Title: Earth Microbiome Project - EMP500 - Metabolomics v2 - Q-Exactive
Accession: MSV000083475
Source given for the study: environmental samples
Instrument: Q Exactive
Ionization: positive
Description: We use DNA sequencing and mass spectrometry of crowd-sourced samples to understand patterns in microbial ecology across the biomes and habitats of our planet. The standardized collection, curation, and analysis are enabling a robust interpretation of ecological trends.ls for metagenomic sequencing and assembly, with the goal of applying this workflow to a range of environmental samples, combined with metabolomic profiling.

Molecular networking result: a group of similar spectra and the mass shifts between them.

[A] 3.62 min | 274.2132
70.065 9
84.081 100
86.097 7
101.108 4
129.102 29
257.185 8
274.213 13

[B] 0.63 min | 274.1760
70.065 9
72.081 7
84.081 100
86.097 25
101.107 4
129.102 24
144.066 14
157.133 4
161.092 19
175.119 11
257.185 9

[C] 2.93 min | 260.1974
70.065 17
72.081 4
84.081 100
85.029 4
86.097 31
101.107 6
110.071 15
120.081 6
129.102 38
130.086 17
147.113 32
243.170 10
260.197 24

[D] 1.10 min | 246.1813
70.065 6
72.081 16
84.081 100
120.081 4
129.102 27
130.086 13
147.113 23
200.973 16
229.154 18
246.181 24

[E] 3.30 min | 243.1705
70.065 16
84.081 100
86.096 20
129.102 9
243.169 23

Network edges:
A - C: 14.016 (+CH2)
C - D: 14.016 (+CH2)
B - C: 13.979 (+O -H2)
C - E: 17.027 (+H3N)

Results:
C: Putatively H-Lys-Leu-OH (C12H25N3O3, [M+H]+): C(=O)(NC(CC(C)C)C(=O)O)C(N)CCCCN Alternative with the same formula: isoleucyl-lysine (CCC(C)C(N)C(=O)NC(CCCCN)C(=O)O).
A: The ion is C13H28N3O3+. Likely class: Carboxylic acids and derivatives.
D: Ion C11H24N3O3+, likely [M+H]+ of C11H23N3O3; structure open. Likely class: Carboxylic acids and derivatives.
B: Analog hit: H-Lys-Leu-OH | CC(C)CC(NC(=O)C(N)CCCCN)C(=O)O | [M+H]+ | delta +13.9793 | +O -H2. 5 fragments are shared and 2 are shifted. That gives C12H23N3O4 ([M+H]+). The scaffold is a hypothesis.
E: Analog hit: ValylIsoleucine | CCC(C)C(NC(=O)C(N)C(C)C)C(=O)O | [M+H]+ | delta +12.0000 | +C. (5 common, 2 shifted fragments) So [M+H]+ of C12H22N2O3. Treat the relationship as a lead only.
